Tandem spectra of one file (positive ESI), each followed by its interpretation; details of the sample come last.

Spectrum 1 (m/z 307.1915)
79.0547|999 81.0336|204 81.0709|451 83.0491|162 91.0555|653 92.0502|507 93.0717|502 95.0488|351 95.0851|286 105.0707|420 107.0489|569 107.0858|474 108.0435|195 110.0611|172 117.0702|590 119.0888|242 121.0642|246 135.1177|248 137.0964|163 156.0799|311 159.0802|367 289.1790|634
The ion is C18H27O4+. (p = 0.99). It comes off at 183 s.
Assigned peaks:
  289.1790 = C18H25O3+ (loss of H2O)
  159.0802 = C11H11O+
  137.0964 = C9H13O+
  135.1177 = C10H15+
  121.0642 = C8H9O+
  117.0702 = C9H9+
  107.0858 = C8H11+
  107.0489 = C7H7O+
  105.0707 = C8H9+
  95.0851 = C7H11+
  95.0488 = C6H7O+
  91.0555 = C7H7+
  83.0491 = C5H7O+
  81.0709 = C6H9+
  81.0336 = C5H5O+
  79.0547 = C6H7+

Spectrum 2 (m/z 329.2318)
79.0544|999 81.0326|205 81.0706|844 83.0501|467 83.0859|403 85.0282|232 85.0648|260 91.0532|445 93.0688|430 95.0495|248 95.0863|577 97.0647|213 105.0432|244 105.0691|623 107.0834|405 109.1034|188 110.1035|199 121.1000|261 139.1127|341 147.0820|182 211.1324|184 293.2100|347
Best ion formula, uncertain: C18H33O5+. (p = 0.57). It comes off at 176 s.
Assigned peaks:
  293.2100 = C18H29O3+ (loss of 2 H2O)
  211.1324 = C12H19O3+
  147.0820 = C10H11O+
  139.1127 = C9H15O+
  121.1000 = C9H13+
  105.0691 = C8H9+
  97.0647 = C6H9O+
  95.0863 = C7H11+
  95.0495 = C6H7O+
  93.0688 = C7H9+
  91.0532 = C7H7+
  85.0648 = C5H9O+
  85.0282 = C4H5O2+
  83.0859 = C6H11+
  83.0501 = C5H7O+
  81.0706 = C6H9+
  81.0326 = C5H5O+
  79.0544 = C6H7+

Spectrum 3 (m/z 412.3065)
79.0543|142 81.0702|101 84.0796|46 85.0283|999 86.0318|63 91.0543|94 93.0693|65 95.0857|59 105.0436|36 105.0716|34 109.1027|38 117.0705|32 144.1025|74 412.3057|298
[M+H]+ of CAR 16:2;O, C23H41NO5 (rule-based lipid annotation). It comes off at 179 s.
Assigned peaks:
  412.3057 = precursor
  144.1025 = C7H14NO2+
  95.0857 = C7H11+
  93.0693 = C7H9+
  91.0543 = C7H7+
  85.0283 = C4H5O2+
  84.0796 = C5H10N+
  81.0702 = C6H9+
  79.0543 = C6H7+

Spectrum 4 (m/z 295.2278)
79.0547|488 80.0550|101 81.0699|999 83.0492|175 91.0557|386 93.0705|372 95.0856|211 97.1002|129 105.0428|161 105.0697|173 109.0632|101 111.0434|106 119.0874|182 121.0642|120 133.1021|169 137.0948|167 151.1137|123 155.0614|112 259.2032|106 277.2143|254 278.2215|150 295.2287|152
Best ion formula, uncertain: C18H31O3+. (p = 0.80). It comes off at 170 s.
Assigned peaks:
  295.2287 = precursor
  277.2143 = C18H29O2+ (loss of H2O)
  137.0948 = C9H13O+
  133.1021 = C10H13+
  121.0642 = C8H9O+
  111.0434 = C6H7O2+
  109.0632 = C7H9O+
  105.0697 = C8H9+
  97.1002 = C7H13+
  95.0856 = C7H11+
  93.0705 = C7H9+
  91.0557 = C7H7+
  83.0492 = C5H7O+
  81.0699 = C6H9+
  79.0547 = C6H7+

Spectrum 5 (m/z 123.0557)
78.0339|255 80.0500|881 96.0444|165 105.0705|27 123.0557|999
Nicotinamide, NC(=O)c1cccnc1; C6H6N2O, [M+H]+. No standard was run. Class: Pyridines and derivatives. (p = 0.90). It comes off at 181 s.
Candidates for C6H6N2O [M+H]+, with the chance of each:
  0.90 Nicotinamide, NC(=O)c1cccnc1
  0.10 something else
Assigned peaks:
  123.0557 = precursor
  96.0444 = C5H6NO+ (loss of HCN)
  80.0500 = C5H6N+ (loss of HNCO)
  78.0339 = C5H4N+ (loss of CH3NO)

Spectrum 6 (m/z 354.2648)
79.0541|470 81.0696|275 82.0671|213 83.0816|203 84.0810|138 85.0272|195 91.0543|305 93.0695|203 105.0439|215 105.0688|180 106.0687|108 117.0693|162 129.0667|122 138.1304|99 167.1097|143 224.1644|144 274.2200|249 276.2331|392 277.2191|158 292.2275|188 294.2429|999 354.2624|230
The ion is C20H36NO4+. (p = 0.97). It comes off at 171 s.
Assigned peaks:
  354.2624 = precursor
  294.2429 = C18H32NO2+ (loss of C2H4O2)
  292.2275 = C18H30NO2+ (loss of C2H6O2)
  277.2191 = C18H29O2+ (loss of C2H7NO2)
  276.2331 = C18H30NO+ (loss of C2H6O3)
  224.1644 = C13H22NO2+
  117.0693 = C9H9+
  105.0688 = C8H9+
  93.0695 = C7H9+
  91.0543 = C7H7+
  85.0272 = C4H5O2+
  81.0696 = C6H9+
  79.0541 = C6H7+

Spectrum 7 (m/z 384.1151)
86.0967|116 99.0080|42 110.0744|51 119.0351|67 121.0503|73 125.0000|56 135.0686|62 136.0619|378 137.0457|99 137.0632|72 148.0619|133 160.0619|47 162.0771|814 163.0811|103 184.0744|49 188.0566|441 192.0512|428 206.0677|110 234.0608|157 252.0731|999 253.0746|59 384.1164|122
[M+H]+ of C14H17N5O8. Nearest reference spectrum S-N6-succinyladenosine, C(=O)(O)CC(Nc1ncnc2c1ncn2C1OC(CO)C(O)C1O)C(=O)O; the fit is partial, so an isomer is as likely. Class: Purine nucleosides. It comes off at 137 s.
Assigned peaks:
  384.1164 = precursor
  252.0731 = C9H10N5O4+

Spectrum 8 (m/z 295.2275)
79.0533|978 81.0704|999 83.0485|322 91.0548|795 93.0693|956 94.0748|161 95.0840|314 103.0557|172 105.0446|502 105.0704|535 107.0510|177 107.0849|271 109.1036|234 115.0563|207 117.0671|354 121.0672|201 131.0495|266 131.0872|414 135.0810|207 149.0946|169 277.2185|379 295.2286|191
The ion is C18H31O3+. (p = 0.99). It comes off at 180 s.
Assigned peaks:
  295.2286 = precursor
  277.2185 = C18H29O2+ (loss of H2O)
  149.0946 = C10H13O+
  135.0810 = C9H11O+
  131.0872 = C10H11+
  131.0495 = C9H7O+
  107.0849 = C8H11+
  105.0704 = C8H9+
  103.0557 = C8H7+
  95.0840 = C7H11+
  93.0693 = C7H9+
  91.0548 = C7H7+
  83.0485 = C5H7O+
  81.0704 = C6H9+
  79.0533 = C6H7+

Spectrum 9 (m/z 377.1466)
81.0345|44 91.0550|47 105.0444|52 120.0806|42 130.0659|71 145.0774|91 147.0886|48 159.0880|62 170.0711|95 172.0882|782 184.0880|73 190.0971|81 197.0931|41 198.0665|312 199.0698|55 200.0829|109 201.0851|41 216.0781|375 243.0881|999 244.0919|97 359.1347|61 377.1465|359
C17H20N4O6, [M+H]+: Riboflavin or an isomer (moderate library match). c1c(C)c(C)cc2nc3c(=O)[nH]c(=O)nc-3n(CC(O)C(O)C(O)CO)c12. (Organoheterocyclic compounds / Pteridines and derivatives). It comes off at 145 s.
Assigned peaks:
  377.1465 = precursor
  216.0781 = C11H10N3O2+
  200.0829 = C11H10N3O+
  198.0665 = C11H8N3O+
  197.0931 = C9H13N2O3+
  190.0971 = C10H12N3O+
  170.0711 = C10H8N3+
  145.0774 = C9H9N2+
  81.0345 = C5H5O+

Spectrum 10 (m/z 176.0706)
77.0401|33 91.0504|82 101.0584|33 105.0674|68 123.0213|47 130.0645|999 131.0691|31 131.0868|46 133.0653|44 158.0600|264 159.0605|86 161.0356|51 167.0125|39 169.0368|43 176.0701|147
C10H10NO2+; most likely C10H9NO2 as [M+H]+. No structure assigned. (p = 0.95). It comes off at 136 s.
Candidates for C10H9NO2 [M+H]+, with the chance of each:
  0.08 Indole-3-acetic acid, O=C(O)Cc1c[nH]c2ccccc12
  0.04 2-Methylquinoline-3,4-diol, Cc1nc2ccccc2c(O)c1O
  0.88 something else
Assigned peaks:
  176.0701 = precursor
  158.0600 = C10H8NO+ (loss of H2O)
  133.0653 = C9H9O+ (loss of HNCO)
  130.0645 = C9H8N+ (loss of CH2O2)

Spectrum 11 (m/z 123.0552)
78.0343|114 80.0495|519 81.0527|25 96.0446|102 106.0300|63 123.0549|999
Nicotinamide, NC(=O)c1cccnc1; C6H6N2O, [M+H]+. No standard was run. Class: Pyridines and derivatives. (p = 0.90). It comes off at 133 s.
Candidates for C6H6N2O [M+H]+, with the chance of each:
  0.90 Nicotinamide, NC(=O)c1cccnc1
  0.10 something else
Assigned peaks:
  123.0549 = precursor
  106.0300 = C6H4NO+ (loss of NH3)
  96.0446 = C5H6NO+ (loss of HCN)
  80.0495 = C5H6N+ (loss of HNCO)
  78.0343 = C5H4N+ (loss of CH3NO)

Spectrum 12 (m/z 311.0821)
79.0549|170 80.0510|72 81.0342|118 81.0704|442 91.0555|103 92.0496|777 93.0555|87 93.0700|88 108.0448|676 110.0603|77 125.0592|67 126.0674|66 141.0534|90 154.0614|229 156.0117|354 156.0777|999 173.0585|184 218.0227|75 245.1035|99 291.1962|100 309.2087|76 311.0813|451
Tentative: Sulfadimethoxine (C12H14N4O4S, [M+H]+), c1cc(S(=O)(=O)Nc2cc(OC)nc(OC)n2)ccc1N, or a close isomer. The isomer Sulfadoxine (COc1ncnc(NS(=O)(=O)c2ccc(N)cc2)c1OC) fits about as well. (Benzene and substituted derivatives). It comes off at 171 s.
Assigned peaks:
  311.0813 = precursor
  245.1035 = C12H13N4O2+ (loss of H2O2S)
  218.0227 = C6H8N3O4S+ (loss of C6H7N)
  156.0777 = C6H10N3O2+
  156.0117 = C6H6NO2S+
  154.0614 = C6H8N3O2+
  125.0592 = C7H9O2+
  110.0603 = C6H8NO+
  108.0448 = C6H6NO+
  92.0496 = C6H6N+
  80.0510 = C5H6N+

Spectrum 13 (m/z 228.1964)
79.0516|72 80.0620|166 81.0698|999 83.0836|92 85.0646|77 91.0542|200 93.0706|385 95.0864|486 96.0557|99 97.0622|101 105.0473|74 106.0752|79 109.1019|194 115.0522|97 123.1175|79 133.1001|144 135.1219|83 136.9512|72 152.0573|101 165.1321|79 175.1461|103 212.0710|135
The ion is C13H26NO2+. (p = 0.98). It comes off at 179 s.
Assigned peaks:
  133.1001 = C10H13+ (loss of C3H13NO2)
  123.1175 = C9H15+
  109.1019 = C8H13+
  95.0864 = C7H11+
  93.0706 = C7H9+
  91.0542 = C7H7+
  85.0646 = C5H9O+
  81.0698 = C6H9+

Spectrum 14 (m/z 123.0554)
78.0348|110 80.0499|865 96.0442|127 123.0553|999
Nicotinamide, NC(=O)c1cccnc1; C6H6N2O, [M+H]+. No standard was run. Class: Pyridines and derivatives. (p = 0.91). It comes off at 131 s.
Candidates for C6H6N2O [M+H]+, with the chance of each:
  0.91 Nicotinamide, NC(=O)c1cccnc1
  0.09 something else
Assigned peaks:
  123.0553 = precursor
  96.0442 = C5H6NO+ (loss of HCN)
  80.0499 = C5H6N+ (loss of HNCO)
  78.0348 = C5H4N+ (loss of CH3NO)

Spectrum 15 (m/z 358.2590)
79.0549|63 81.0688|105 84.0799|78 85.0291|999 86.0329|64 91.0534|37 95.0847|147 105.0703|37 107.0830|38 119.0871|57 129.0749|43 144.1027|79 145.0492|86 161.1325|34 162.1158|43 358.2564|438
Lipid: CAR 12:1;O (C19H35NO5, [M+H]+). It comes off at 165 s.
Assigned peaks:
  358.2564 = precursor
  145.0492 = C6H9O4+
  144.1027 = C7H14NO2+
  119.0871 = C9H11+
  95.0847 = C7H11+
  85.0291 = C4H5O2+
  84.0799 = C5H10N+
  81.0688 = C6H9+
  79.0549 = C6H7+

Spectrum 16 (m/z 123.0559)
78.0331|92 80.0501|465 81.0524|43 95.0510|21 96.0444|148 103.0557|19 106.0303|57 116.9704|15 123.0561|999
The ion is C6H7N2O+. Class: Pyridines and derivatives. (p = 1.00). It comes off at 182 s.
Assigned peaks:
  123.0561 = precursor
  106.0303 = C6H4NO+ (loss of NH3)
  96.0444 = C5H6NO+ (loss of HCN)
  80.0501 = C5H6N+ (loss of HNCO)
  78.0331 = C5H4N+ (loss of CH3NO)

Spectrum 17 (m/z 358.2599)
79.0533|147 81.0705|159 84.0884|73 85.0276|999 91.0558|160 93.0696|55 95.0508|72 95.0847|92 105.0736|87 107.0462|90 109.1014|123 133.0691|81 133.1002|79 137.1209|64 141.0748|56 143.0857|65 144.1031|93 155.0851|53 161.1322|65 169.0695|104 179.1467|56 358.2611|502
Level 3: CAR 12:1;O | C19H35NO5 | [M+H]+. Only the carbons, unsaturation and extra oxygens of the chain are known. It comes off at 166 s.
Assigned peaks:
  358.2611 = precursor
  161.1322 = C12H17+
  155.0851 = C12H11+
  144.1031 = C7H14NO2+
  143.0857 = C11H11+
  133.1002 = C10H13+
  109.1014 = C8H13+
  95.0847 = C7H11+
  95.0508 = C6H7O+
  93.0696 = C7H9+
  91.0558 = C7H7+
  85.0276 = C4H5O2+
  81.0705 = C6H9+
  79.0533 = C6H7+

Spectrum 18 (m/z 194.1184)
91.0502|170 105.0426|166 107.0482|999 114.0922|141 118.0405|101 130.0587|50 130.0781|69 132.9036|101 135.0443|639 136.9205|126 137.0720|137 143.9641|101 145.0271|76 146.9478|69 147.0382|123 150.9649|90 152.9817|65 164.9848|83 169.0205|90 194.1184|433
C11H16NO2+; most likely C11H15NO2 as [M+H]+. No structure assigned. (p = 0.95). It comes off at 135 s.
Candidates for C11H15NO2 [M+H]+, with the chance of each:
  0.13 pentyl pyridine-4-carboxylate, CCCCCOC(=O)c1ccncc1
  0.87 something else
Assigned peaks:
  194.1184 = precursor
  135.0443 = C8H7O2+ (loss of C3H9N)
  114.0922 = C6H12NO+ (loss of C5H4O)
  107.0482 = C7H7O+ (loss of C4H9NO)

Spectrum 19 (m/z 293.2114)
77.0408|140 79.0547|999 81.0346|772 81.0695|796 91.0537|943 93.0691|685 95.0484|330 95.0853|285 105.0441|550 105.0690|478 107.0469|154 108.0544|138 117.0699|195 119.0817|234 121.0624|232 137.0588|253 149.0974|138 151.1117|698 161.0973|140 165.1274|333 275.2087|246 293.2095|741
The ion is C18H29O3+. (p = 1.00). It comes off at 175 s.
Assigned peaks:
  293.2095 = precursor
  165.1274 = C11H17O+
  161.0973 = C11H13O+
  151.1117 = C10H15O+
  149.0974 = C10H13O+
  137.0588 = C8H9O2+
  117.0699 = C9H9+
  105.0690 = C8H9+
  95.0853 = C7H11+
  95.0484 = C6H7O+
  93.0691 = C7H9+
  91.0537 = C7H7+
  81.0695 = C6H9+
  81.0346 = C5H5O+
  79.0547 = C6H7+

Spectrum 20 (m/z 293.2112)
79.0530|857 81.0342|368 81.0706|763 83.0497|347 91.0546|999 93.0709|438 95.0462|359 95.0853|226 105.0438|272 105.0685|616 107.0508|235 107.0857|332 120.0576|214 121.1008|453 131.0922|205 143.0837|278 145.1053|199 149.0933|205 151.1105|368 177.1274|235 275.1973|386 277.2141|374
The ion is C18H29O3+. (p = 0.99). It comes off at 178 s.
Assigned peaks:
  177.1274 = C12H17O+
  151.1105 = C10H15O+
  121.1008 = C9H13+
  107.0857 = C8H11+
  107.0508 = C7H7O+
  105.0685 = C8H9+
  95.0853 = C7H11+
  93.0709 = C7H9+
  91.0546 = C7H7+
  83.0497 = C5H7O+
  81.0706 = C6H9+
  81.0342 = C5H5O+
  79.0530 = C6H7+

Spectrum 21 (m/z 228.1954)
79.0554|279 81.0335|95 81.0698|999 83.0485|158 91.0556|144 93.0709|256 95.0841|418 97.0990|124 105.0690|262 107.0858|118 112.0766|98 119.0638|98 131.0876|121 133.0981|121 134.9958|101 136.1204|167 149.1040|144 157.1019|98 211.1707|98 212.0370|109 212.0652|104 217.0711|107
The ion is C13H26NO2+. (p = 0.97). It comes off at 176 s.
Assigned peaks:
  211.1707 = C13H23O2+ (loss of NH3)
  112.0766 = C6H10NO+
  107.0858 = C8H11+
  105.0690 = C8H9+
  95.0841 = C7H11+
  93.0709 = C7H9+
  91.0556 = C7H7+
  83.0485 = C5H7O+
  81.0698 = C6H9+
  81.0335 = C5H5O+
  79.0554 = C6H7+

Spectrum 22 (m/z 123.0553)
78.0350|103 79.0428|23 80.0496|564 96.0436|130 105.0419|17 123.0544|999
Nicotinamide, NC(=O)c1cccnc1; C6H6N2O, [M+H]+. No standard was run. Class: Pyridines and derivatives. (p = 0.91). It comes off at 180 s.
Candidates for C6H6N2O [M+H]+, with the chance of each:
  0.91 Nicotinamide, NC(=O)c1cccnc1
  0.09 something else
Assigned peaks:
  123.0544 = precursor
  96.0436 = C5H6NO+ (loss of HCN)
  80.0496 = C5H6N+ (loss of HNCO)
  78.0350 = C5H4N+ (loss of CH3NO)

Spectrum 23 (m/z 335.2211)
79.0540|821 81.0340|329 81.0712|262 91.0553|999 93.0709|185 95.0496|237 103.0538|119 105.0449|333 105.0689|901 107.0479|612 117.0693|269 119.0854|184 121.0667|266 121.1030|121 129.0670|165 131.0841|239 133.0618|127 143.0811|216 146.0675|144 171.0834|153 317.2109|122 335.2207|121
The ion is C20H31O4+. (p = 1.00). It comes off at 185 s.
Assigned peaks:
  335.2207 = precursor
  317.2109 = C20H29O3+ (loss of H2O)
  131.0841 = C10H11+
  119.0854 = C9H11+
  117.0693 = C9H9+
  107.0479 = C7H7O+
  105.0689 = C8H9+
  103.0538 = C8H7+
  95.0496 = C6H7O+
  93.0709 = C7H9+
  91.0553 = C7H7+
  81.0712 = C6H9+
  81.0340 = C5H5O+
  79.0540 = C6H7+

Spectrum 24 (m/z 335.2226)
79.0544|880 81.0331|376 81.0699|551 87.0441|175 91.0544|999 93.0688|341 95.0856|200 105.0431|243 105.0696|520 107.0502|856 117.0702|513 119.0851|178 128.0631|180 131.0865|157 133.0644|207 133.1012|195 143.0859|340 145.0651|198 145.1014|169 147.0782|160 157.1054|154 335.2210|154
The ion is C20H31O4+. (p = 1.00). It comes off at 184 s.
Assigned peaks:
  335.2210 = precursor
  145.1014 = C11H13+
  145.0651 = C10H9O+
  143.0859 = C11H11+
  133.1012 = C10H13+
  133.0644 = C9H9O+
  131.0865 = C10H11+
  119.0851 = C9H11+
  117.0702 = C9H9+
  107.0502 = C7H7O+
  105.0696 = C8H9+
  95.0856 = C7H11+
  93.0688 = C7H9+
  91.0544 = C7H7+
  87.0441 = C4H7O2+
  81.0699 = C6H9+
  81.0331 = C5H5O+
  79.0544 = C6H7+

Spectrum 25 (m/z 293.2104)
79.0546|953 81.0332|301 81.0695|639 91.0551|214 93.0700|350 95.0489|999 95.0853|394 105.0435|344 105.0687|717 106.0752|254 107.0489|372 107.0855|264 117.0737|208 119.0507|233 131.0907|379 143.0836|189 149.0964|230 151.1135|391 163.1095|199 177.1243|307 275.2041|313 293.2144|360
The ion is C18H29O3+. (p = 1.00). It comes off at 177 s.
Assigned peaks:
  293.2144 = precursor
  151.1135 = C10H15O+
  149.0964 = C10H13O+
  119.0507 = C8H7O+
  107.0855 = C8H11+
  107.0489 = C7H7O+
  105.0687 = C8H9+
  95.0853 = C7H11+
  95.0489 = C6H7O+
  93.0700 = C7H9+
  91.0551 = C7H7+
  81.0695 = C6H9+
  81.0332 = C5H5O+
  79.0546 = C6H7+

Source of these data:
Organism: Mus musculus
MS platform: maXis
Preparation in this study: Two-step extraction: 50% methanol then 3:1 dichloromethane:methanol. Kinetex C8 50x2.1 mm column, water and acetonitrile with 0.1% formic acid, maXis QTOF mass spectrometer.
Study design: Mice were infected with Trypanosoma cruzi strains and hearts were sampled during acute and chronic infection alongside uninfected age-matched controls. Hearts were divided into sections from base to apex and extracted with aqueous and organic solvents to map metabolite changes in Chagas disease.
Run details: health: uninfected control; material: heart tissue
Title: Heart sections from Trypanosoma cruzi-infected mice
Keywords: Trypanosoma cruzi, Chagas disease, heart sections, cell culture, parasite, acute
